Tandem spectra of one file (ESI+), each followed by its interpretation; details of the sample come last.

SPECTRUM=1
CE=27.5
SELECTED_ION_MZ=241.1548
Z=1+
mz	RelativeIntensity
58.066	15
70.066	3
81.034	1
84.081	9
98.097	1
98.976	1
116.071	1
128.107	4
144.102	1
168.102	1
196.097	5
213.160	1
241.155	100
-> Composition C12H21N2O3+; not identified further. Estimated probability 1.00.
Chance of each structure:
- N,N-dimethyl-prolyl-proline, C[N+]1(C)CCCC1C(=O)N1CCCC1C(=O)O as [M]+ (30%)
- CN(C)CCC=CC(=O)N1CCCC1C(=O)O as [M+H]+ (in silico) (3%)
- none of these (67%)
Peak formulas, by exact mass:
- 58.066 = C3H8N+
- 70.066 = C4H8N+
- 84.081 = C5H10N+
- 98.097 = C6H12N+
- 116.071 = C5H10NO2+
- 128.107 = C7H14NO+
- 144.102 = C7H14NO2+ (C5H7NO lost)
- 168.102 = C9H14NO2+ (C3H7NO lost)
- 196.097 = C10H14NO3+ (C2H7N lost)
- 241.155 = precursor

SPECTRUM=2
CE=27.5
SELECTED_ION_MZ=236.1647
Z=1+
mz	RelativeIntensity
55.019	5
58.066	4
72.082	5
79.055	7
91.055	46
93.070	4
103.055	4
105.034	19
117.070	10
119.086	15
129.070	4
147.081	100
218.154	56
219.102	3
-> C14H22NO2+; most likely C14H21NO2 as [M+H]+. No structure assigned. Estimated probability 0.72.
Peak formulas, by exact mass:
- 55.019 = C3H3O+
- 72.082 = C4H10N+
- 79.055 = C6H7+
- 91.055 = C7H7+
- 103.055 = C8H7+
- 105.034 = C7H5O+
- 117.070 = C9H9+
- 119.086 = C9H11+
- 147.081 = C10H11O+ (C4H11NO lost)
- 218.154 = C14H20NO+ (H2O lost)

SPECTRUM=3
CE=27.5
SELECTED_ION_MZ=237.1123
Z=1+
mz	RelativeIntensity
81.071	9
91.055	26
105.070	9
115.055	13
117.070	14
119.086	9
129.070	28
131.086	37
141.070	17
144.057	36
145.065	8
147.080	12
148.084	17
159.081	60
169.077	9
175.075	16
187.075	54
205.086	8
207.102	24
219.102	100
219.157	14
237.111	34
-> Composition C13H17O4+; not identified further. Estimated probability 1.00.
Peak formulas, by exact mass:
- 81.071 = C6H9+
- 91.055 = C7H7+
- 105.070 = C8H9+
- 115.055 = C9H7+
- 117.070 = C9H9+
- 119.086 = C9H11+
- 129.070 = C10H9+
- 131.086 = C10H11+
- 141.070 = C11H9+ (C2H8O4 lost)
- 144.057 = C10H8O+•
- 145.065 = C10H9O+ (C3H8O3 lost)
- 147.080 = C10H11O+ (C3H6O3 lost)
- 159.081 = C11H11O+ (C2H6O3 lost)
- 175.075 = C11H11O2+ (C2H6O2 lost)
- 187.075 = C12H11O2+ (CH6O2 lost)
- 205.086 = C12H13O3+ (CH4O lost)
- 207.102 = C12H15O3+ (CH2O lost)
- 219.102 = C13H15O3+ (H2O lost)
- 237.111 = precursor

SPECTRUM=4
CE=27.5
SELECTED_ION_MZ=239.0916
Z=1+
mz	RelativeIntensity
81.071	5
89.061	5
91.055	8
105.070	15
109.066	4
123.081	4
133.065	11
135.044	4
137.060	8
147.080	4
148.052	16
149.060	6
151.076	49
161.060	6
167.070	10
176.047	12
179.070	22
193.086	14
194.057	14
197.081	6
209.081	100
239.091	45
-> C12H15O5+; most likely C12H14O5 as [M+H]+. No structure assigned. Estimated probability 0.84.
Peak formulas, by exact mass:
- 81.071 = C6H9+
- 89.061 = C4H9O2+
- 91.055 = C7H7+
- 105.070 = C8H9+
- 109.066 = C7H9O+
- 133.065 = C9H9O+
- 135.044 = C8H7O2+
- 137.060 = C8H9O2+
- 148.052 = C9H8O2+•
- 149.060 = C9H9O2+ (C3H6O3 lost)
- 151.076 = C9H11O2+ (C3H4O3 lost)
- 161.060 = C10H9O2+ (C2H6O3 lost)
- 167.070 = C9H11O3+ (C3H4O2 lost)
- 176.047 = C10H8O3+•
- 179.070 = C10H11O3+ (C2H4O2 lost)
- 193.086 = C11H13O3+ (CH2O2 lost)
- 194.057 = C10H10O4+•
- 197.081 = C10H13O4+ (C2H2O lost)
- 209.081 = C11H13O4+ (CH2O lost)
- 239.091 = precursor

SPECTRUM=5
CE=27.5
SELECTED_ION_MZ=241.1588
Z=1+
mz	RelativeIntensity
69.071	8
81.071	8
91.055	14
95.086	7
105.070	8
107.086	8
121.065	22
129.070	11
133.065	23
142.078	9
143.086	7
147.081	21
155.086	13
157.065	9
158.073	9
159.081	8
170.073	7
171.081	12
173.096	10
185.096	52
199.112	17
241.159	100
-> Composition C17H21O+; not identified further. Estimated probability 1.00.
Peak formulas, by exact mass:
- 69.071 = C5H9+
- 81.071 = C6H9+
- 91.055 = C7H7+
- 95.086 = C7H11+
- 105.070 = C8H9+
- 107.086 = C8H11+
- 121.065 = C8H9O+
- 129.070 = C10H9+
- 133.065 = C9H9O+
- 142.078 = C11H10+•
- 143.086 = C11H11+ (C6H10O lost)
- 147.081 = C10H11O+ (C7H10 lost)
- 155.086 = C12H11+ (C5H10O lost)
- 157.065 = C11H9O+ (C6H12 lost)
- 158.073 = C11H10O+•
- 159.081 = C11H11O+ (C6H10 lost)
- 170.073 = C12H10O+•
- 171.081 = C12H11O+ (C5H10 lost)
- 173.096 = C12H13O+ (C5H8 lost)
- 185.096 = C13H13O+ (C4H8 lost)
- 199.112 = C14H15O+ (C3H6 lost)
- 241.159 = precursor

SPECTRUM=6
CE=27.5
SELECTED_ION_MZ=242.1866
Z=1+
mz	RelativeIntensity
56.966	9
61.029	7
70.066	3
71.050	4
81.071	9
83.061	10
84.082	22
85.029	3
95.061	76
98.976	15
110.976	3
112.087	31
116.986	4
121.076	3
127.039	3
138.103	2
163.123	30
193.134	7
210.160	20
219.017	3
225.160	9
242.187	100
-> C12H24N3O2+; most likely C12H23N3O2 as [M+H]+. No structure assigned. Estimated probability 0.76.
Peak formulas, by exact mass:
- 61.029 = C2H5O2+
- 71.050 = C4H7O+
- 81.071 = C6H9+
- 83.061 = C4H7N2+
- 84.082 = C5H10N+
- 95.061 = C5H7N2+
- 112.087 = C5H10N3+
- 163.123 = C10H15N2+ (C2H9NO2 lost)
- 193.134 = C11H17N2O+ (CH7NO lost)
- 210.160 = C11H20N3O+ (CH4O lost)
- 225.160 = C12H21N2O2+ (NH3 lost)
- 242.187 = precursor

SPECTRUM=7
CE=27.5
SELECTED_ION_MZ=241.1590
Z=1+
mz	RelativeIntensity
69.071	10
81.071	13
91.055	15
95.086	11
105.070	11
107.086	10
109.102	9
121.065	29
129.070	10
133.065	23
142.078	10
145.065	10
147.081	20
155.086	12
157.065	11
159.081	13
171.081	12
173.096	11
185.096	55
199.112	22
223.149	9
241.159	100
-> Composition C17H21O+; not identified further. Estimated probability 1.00.
Peak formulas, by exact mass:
- 69.071 = C5H9+
- 81.071 = C6H9+
- 91.055 = C7H7+
- 95.086 = C7H11+
- 105.070 = C8H9+
- 107.086 = C8H11+
- 109.102 = C8H13+
- 121.065 = C8H9O+
- 129.070 = C10H9+
- 133.065 = C9H9O+
- 142.078 = C11H10+•
- 145.065 = C10H9O+ (C7H12 lost)
- 147.081 = C10H11O+ (C7H10 lost)
- 155.086 = C12H11+ (C5H10O lost)
- 157.065 = C11H9O+ (C6H12 lost)
- 159.081 = C11H11O+ (C6H10 lost)
- 171.081 = C12H11O+ (C5H10 lost)
- 173.096 = C12H13O+ (C5H8 lost)
- 185.096 = C13H13O+ (C4H8 lost)
- 199.112 = C14H15O+ (C3H6 lost)
- 223.149 = C17H19+ (H2O lost)
- 241.159 = precursor

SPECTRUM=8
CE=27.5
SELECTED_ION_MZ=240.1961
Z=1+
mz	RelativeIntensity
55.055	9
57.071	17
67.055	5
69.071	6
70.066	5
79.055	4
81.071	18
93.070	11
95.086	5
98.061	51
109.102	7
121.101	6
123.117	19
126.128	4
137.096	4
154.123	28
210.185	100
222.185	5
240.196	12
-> C14H26NO2+; most likely C14H25NO2 as [M+H]+. No structure assigned. Estimated probability 0.85.
Peak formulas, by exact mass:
- 55.055 = C4H7+
- 57.071 = C4H9+
- 67.055 = C5H7+
- 69.071 = C5H9+
- 70.066 = C4H8N+
- 81.071 = C6H9+
- 93.070 = C7H9+
- 95.086 = C7H11+
- 98.061 = C5H8NO+
- 109.102 = C8H13+
- 121.101 = C9H13+
- 123.117 = C9H15+
- 154.123 = C9H16NO+ (C5H10O lost)
- 210.185 = C13H24NO+ (CH2O lost)
- 222.185 = C14H24NO+ (H2O lost)
- 240.196 = precursor

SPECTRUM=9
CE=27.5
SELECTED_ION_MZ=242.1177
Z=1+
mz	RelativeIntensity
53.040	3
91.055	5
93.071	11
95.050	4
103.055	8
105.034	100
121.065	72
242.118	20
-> Composition C15H16NO2+; not identified further. Estimated probability 1.00.
Peak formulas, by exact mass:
- 91.055 = C7H7+
- 93.071 = C7H9+
- 95.050 = C6H7O+
- 103.055 = C8H7+
- 105.034 = C7H5O+
- 121.065 = C8H9O+
- 242.118 = precursor

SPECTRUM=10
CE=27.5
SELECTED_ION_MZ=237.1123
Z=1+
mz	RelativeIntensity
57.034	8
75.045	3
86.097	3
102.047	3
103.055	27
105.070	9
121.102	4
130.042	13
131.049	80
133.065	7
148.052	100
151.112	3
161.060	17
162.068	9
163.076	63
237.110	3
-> Composition C13H17O4+; not identified further. Estimated probability 1.00.
Peak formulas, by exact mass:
- 57.034 = C3H5O+
- 103.055 = C8H7+
- 105.070 = C8H9+
- 130.042 = C9H6O+•
- 131.049 = C9H7O+
- 133.065 = C9H9O+
- 148.052 = C9H8O2+•
- 161.060 = C10H9O2+ (C3H8O2 lost)
- 163.076 = C10H11O2+ (C3H6O2 lost)

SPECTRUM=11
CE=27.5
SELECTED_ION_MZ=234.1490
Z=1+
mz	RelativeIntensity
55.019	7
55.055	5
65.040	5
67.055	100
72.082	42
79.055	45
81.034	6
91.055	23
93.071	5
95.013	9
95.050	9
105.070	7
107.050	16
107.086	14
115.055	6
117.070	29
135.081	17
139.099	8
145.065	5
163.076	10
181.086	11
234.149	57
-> Composition C14H20NO2+; not identified further. Estimated probability 0.99.
Peak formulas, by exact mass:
- 55.019 = C3H3O+
- 55.055 = C4H7+
- 65.040 = C5H5+
- 67.055 = C5H7+
- 72.082 = C4H10N+
- 79.055 = C6H7+
- 81.034 = C5H5O+
- 91.055 = C7H7+
- 93.071 = C7H9+
- 95.013 = C5H3O2+
- 95.050 = C6H7O+
- 105.070 = C8H9+
- 107.050 = C7H7O+
- 107.086 = C8H11+
- 115.055 = C9H7+
- 117.070 = C9H9+
- 135.081 = C9H11O+ (C5H9NO lost)
- 145.065 = C10H9O+ (C4H11NO lost)
- 163.076 = C10H11O2+ (C4H9N lost)
- 234.149 = precursor

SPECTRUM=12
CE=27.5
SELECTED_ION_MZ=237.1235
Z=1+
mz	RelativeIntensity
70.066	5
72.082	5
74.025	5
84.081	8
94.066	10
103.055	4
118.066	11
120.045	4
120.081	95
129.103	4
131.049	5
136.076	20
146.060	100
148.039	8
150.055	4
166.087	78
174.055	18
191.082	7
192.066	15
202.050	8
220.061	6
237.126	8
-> C12H17N2O3+; most likely C12H16N2O3 as [M+H]+. No structure assigned. Likely class: Carboxylic acids and derivatives. Estimated probability 0.97.
Peak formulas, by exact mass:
- 70.066 = C4H8N+
- 72.082 = C4H10N+
- 74.025 = C2H4NO2+
- 84.081 = C5H10N+
- 94.066 = C6H8N+
- 103.055 = C8H7+
- 118.066 = C8H8N+
- 120.045 = C7H6NO+
- 120.081 = C8H10N+
- 129.103 = C6H13N2O+
- 131.049 = C9H7O+
- 136.076 = C8H10NO+
- 146.060 = C9H8NO+ (C3H9NO2 lost)
- 148.039 = C8H6NO2+ (C4H11NO lost)
- 150.055 = C8H8NO2+ (C4H9NO lost)
- 166.087 = C9H12NO2+ (C3H5NO lost)
- 174.055 = C10H8NO2+ (C2H9NO lost)
- 191.082 = C10H11N2O2+ (C2H6O lost)
- 192.066 = C10H10NO3+ (C2H7N lost)
- 237.126 = precursor

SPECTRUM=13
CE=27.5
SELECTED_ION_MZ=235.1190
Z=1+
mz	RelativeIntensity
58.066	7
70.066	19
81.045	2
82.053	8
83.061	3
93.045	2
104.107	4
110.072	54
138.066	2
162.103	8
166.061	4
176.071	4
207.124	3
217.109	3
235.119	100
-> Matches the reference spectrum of Cyclo(his-pro). Formula C11H14N4O2, ion [M+H]+, structure O=C1NC(Cc2cnc[nH]2)C(=O)N2CCCC12.
Peak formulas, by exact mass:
- 70.066 = C4H8N+
- 81.045 = C4H5N2+
- 83.061 = C4H7N2+
- 93.045 = C5H5N2+
- 110.072 = C5H8N3+
- 138.066 = C6H8N3O+ (C5H7NO lost)
- 162.103 = C9H12N3+ (C2H3NO2 lost)
- 166.061 = C7H8N3O2+ (C4H7N lost)
- 207.124 = C10H15N4O+ (CO lost)
- 217.109 = C11H13N4O+ (H2O lost)
- 235.119 = precursor

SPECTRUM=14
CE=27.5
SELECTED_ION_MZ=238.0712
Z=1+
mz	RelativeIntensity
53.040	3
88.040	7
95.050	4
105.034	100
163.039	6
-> Composition C11H12NO5+; not identified further. Likely class: Carboxylic acids and derivatives. Estimated probability 1.00.
Peak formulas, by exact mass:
- 88.040 = C3H6NO2+
- 105.034 = C7H5O+
- 163.039 = C9H7O3+ (C2H5NO2 lost)

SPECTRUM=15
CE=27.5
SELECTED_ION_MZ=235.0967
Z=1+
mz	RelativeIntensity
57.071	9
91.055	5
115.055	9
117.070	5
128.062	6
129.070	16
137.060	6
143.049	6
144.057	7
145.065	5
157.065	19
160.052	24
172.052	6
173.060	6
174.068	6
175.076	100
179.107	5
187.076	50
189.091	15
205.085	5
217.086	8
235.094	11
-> Composition C13H15O4+; not identified further. Estimated probability 1.00.
Peak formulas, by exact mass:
- 57.071 = C4H9+
- 91.055 = C7H7+
- 115.055 = C9H7+
- 117.070 = C9H9+
- 129.070 = C10H9+
- 137.060 = C8H9O2+ (C5H6O2 lost)
- 143.049 = C10H7O+ (C3H8O3 lost)
- 145.065 = C10H9O+ (C3H6O3 lost)
- 157.065 = C11H9O+ (C2H6O3 lost)
- 160.052 = C10H8O2+•
- 173.060 = C11H9O2+ (C2H6O2 lost)
- 175.076 = C11H11O2+ (C2H4O2 lost)
- 179.107 = C11H15O2+ (C2O2 lost)
- 187.076 = C12H11O2+ (CH4O2 lost)
- 189.091 = C12H13O2+ (CH2O2 lost)
- 205.085 = C12H13O3+ (CH2O lost)
- 217.086 = C13H13O3+ (H2O lost)

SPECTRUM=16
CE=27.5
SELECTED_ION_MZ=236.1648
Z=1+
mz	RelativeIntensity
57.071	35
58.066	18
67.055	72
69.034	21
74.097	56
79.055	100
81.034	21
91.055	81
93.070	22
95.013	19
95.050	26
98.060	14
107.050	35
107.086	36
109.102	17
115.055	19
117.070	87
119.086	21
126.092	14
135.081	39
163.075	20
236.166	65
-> Composition C14H22NO2+; not identified further. Estimated probability 0.99.
Peak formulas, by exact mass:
- 57.071 = C4H9+
- 58.066 = C3H8N+
- 67.055 = C5H7+
- 69.034 = C4H5O+
- 74.097 = C4H12N+
- 79.055 = C6H7+
- 81.034 = C5H5O+
- 91.055 = C7H7+
- 93.070 = C7H9+
- 95.013 = C5H3O2+
- 95.050 = C6H7O+
- 98.060 = C5H8NO+
- 107.050 = C7H7O+
- 107.086 = C8H11+
- 109.102 = C8H13+
- 115.055 = C9H7+
- 117.070 = C9H9+
- 119.086 = C9H11+
- 126.092 = C7H12NO+
- 135.081 = C9H11O+
- 163.075 = C10H11O2+ (C4H11N lost)
- 236.166 = precursor

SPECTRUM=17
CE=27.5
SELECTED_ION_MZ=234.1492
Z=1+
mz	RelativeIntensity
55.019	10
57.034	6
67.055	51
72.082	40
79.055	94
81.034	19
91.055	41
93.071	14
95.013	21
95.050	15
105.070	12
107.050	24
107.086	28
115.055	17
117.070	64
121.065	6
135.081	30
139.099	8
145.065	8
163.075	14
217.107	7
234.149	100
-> Composition C14H20NO2+; not identified further. Estimated probability 0.99.
Peak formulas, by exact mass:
- 55.019 = C3H3O+
- 57.034 = C3H5O+
- 67.055 = C5H7+
- 72.082 = C4H10N+
- 79.055 = C6H7+
- 81.034 = C5H5O+
- 91.055 = C7H7+
- 93.071 = C7H9+
- 95.013 = C5H3O2+
- 95.050 = C6H7O+
- 105.070 = C8H9+
- 107.050 = C7H7O+
- 107.086 = C8H11+
- 115.055 = C9H7+
- 117.070 = C9H9+
- 121.065 = C8H9O+
- 135.081 = C9H11O+ (C5H9NO lost)
- 145.065 = C10H9O+ (C4H11NO lost)
- 163.075 = C10H11O2+ (C4H9N lost)
- 234.149 = precursor

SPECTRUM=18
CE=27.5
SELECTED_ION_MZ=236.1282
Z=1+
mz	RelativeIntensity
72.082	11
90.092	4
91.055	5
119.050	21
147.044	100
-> C13H18NO3+; most likely C13H17NO3 as [M+H]+. No structure assigned. Estimated probability 0.98.
Chance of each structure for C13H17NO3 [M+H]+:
- CC(C)(CO)NC(=O)C=Cc1ccc(O)cc1 (14%)
- CC(C)(N)COC(=O)C=Cc1ccc(O)cc1 (in silico) (11%)
- N-(4-hydroxybutyl)-3-(4-hydroxyphenyl)prop-2-enamide, O=C(C=Cc1ccc(O)cc1)NCCCCO (7%)
- none of these (68%)
Peak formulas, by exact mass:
- 72.082 = C4H10N+
- 91.055 = C7H7+
- 119.050 = C8H7O+
- 147.044 = C9H7O2+ (C4H11NO lost)

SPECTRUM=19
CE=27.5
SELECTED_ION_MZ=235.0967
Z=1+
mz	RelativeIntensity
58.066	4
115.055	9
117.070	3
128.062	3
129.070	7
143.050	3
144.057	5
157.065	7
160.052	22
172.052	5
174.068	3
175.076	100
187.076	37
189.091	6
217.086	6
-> Composition C13H15O4+; not identified further. Estimated probability 1.00.
Peak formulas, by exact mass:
- 115.055 = C9H7+
- 129.070 = C10H9+
- 157.065 = C11H9O+ (C2H6O3 lost)
- 160.052 = C10H8O2+•
- 175.076 = C11H11O2+ (C2H4O2 lost)
- 187.076 = C12H11O2+ (CH4O2 lost)
- 189.091 = C12H13O2+ (CH2O2 lost)
- 217.086 = C13H13O3+ (H2O lost)

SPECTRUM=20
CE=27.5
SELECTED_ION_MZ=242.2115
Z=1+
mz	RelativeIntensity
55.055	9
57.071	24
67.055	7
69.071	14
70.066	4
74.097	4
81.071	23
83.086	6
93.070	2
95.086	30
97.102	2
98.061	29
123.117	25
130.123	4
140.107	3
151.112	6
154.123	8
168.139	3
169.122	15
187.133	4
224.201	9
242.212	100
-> C14H28NO2+; most likely C14H27NO2 as [M+H]+. No structure assigned. Estimated probability 0.92.
Peak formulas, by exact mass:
- 55.055 = C4H7+
- 57.071 = C4H9+
- 67.055 = C5H7+
- 69.071 = C5H9+
- 70.066 = C4H8N+
- 74.097 = C4H12N+
- 81.071 = C6H9+
- 83.086 = C6H11+
- 93.070 = C7H9+
- 95.086 = C7H11+
- 97.102 = C7H13+
- 98.061 = C5H8NO+
- 123.117 = C9H15+
- 130.123 = C7H16NO+
- 140.107 = C8H14NO+
- 154.123 = C9H16NO+ (C5H12O lost)
- 168.139 = C10H18NO+ (C4H10O lost)
- 169.122 = C10H17O2+ (C4H11N lost)
- 224.201 = C14H26NO+ (H2O lost)
- 242.212 = precursor

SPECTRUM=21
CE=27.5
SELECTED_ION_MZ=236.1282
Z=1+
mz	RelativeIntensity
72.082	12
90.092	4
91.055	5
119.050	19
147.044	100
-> C13H18NO3+; most likely C13H17NO3 as [M+H]+. No structure assigned. Estimated probability 0.98.
Chance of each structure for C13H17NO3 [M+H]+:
- CC(C)(CO)NC(=O)C=Cc1ccc(O)cc1 (14%)
- CC(C)(N)COC(=O)C=Cc1ccc(O)cc1 (in silico) (11%)
- N-(4-hydroxybutyl)-3-(4-hydroxyphenyl)prop-2-enamide, O=C(C=Cc1ccc(O)cc1)NCCCCO (7%)
- none of these (68%)
Peak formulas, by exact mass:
- 72.082 = C4H10N+
- 91.055 = C7H7+
- 119.050 = C8H7O+
- 147.044 = C9H7O2+ (C4H11NO lost)

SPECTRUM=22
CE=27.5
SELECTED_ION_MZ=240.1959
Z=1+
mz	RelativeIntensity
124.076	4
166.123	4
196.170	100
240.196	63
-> Composition C14H26NO2+; not identified further. Estimated probability 0.98.
Peak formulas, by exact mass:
- 124.076 = C7H10NO+
- 196.170 = C12H22NO+ (C2H4O lost)
- 240.196 = precursor

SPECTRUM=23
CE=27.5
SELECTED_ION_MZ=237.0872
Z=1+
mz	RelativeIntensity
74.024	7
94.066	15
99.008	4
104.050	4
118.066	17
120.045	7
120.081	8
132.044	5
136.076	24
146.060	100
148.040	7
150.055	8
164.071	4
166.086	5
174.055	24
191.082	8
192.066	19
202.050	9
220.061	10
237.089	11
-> Formylkynurenine, C11H12N2O4, [M+H]+, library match (level 2). SMILES c1ccc(NC=O)c(C(=O)CC(N)C(=O)O)c1 Isomers are not excluded.
Peak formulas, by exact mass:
- 74.024 = C2H4NO2+
- 94.066 = C6H8N+
- 99.008 = C4H3O3+
- 104.050 = C7H6N+
- 118.066 = C8H8N+
- 120.045 = C7H6NO+
- 132.044 = C8H6NO+
- 136.076 = C8H10NO+
- 146.060 = C9H8NO+ (C2H5NO3 lost)
- 148.040 = C8H6NO2+ (C3H7NO2 lost)
- 150.055 = C8H8NO2+ (C3H5NO2 lost)
- 164.071 = C9H10NO2+ (C2H3NO2 lost)
- 174.055 = C10H8NO2+ (CH5NO2 lost)
- 191.082 = C10H11N2O2+ (CH2O2 lost)
- 192.066 = C10H10NO3+ (CH3NO lost)
- 202.050 = C11H8NO3+ (H2O + NH3 lost)
- 220.061 = C11H10NO4+ (NH3 lost)
- 237.089 = precursor

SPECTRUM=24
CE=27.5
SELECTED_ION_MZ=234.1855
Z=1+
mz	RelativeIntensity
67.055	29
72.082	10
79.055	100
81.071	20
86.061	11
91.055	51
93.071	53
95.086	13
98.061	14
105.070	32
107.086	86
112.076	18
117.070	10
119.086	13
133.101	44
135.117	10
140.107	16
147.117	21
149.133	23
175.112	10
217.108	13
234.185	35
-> C15H24NO+; most likely C15H23NO as [M+H]+. No structure assigned. Estimated probability 0.91.
Peak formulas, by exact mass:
- 67.055 = C5H7+
- 72.082 = C4H10N+
- 79.055 = C6H7+
- 81.071 = C6H9+
- 86.061 = C4H8NO+
- 91.055 = C7H7+
- 93.071 = C7H9+
- 95.086 = C7H11+
- 98.061 = C5H8NO+
- 105.070 = C8H9+
- 107.086 = C8H11+
- 112.076 = C6H10NO+
- 117.070 = C9H9+
- 119.086 = C9H11+
- 133.101 = C10H13+
- 135.117 = C10H15+ (C5H9NO lost)
- 140.107 = C8H14NO+ (C7H10 lost)
- 147.117 = C11H15+ (C4H9NO lost)
- 149.133 = C11H17+ (C4H7NO lost)
- 175.112 = C12H15O+ (C3H9N lost)
- 234.185 = precursor

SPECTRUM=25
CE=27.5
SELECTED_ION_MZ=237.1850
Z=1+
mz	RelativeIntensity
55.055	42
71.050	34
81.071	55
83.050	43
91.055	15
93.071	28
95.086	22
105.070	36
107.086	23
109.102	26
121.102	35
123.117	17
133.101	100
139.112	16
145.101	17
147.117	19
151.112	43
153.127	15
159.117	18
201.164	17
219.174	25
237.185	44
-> Composition C15H25O2+; not identified further. Estimated probability 1.00.
Peak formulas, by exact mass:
- 55.055 = C4H7+
- 71.050 = C4H7O+
- 81.071 = C6H9+
- 83.050 = C5H7O+
- 91.055 = C7H7+
- 93.071 = C7H9+
- 95.086 = C7H11+
- 105.070 = C8H9+
- 107.086 = C8H11+
- 109.102 = C8H13+
- 121.102 = C9H13+
- 123.117 = C9H15+
- 133.101 = C10H13+
- 139.112 = C9H15O+ (C6H10O lost)
- 147.117 = C11H15+ (C4H10O2 lost)
- 151.112 = C10H15O+ (C5H10O lost)
- 153.127 = C10H17O+ (C5H8O lost)
- 159.117 = C12H15+ (C3H10O2 lost)
- 201.164 = C15H21+ (2 H2O lost)
- 219.174 = C15H23O+ (H2O lost)
- 237.185 = precursor

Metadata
Source given for the study: Zanthoxylum armatum
Instrument: Q Exactive
Study: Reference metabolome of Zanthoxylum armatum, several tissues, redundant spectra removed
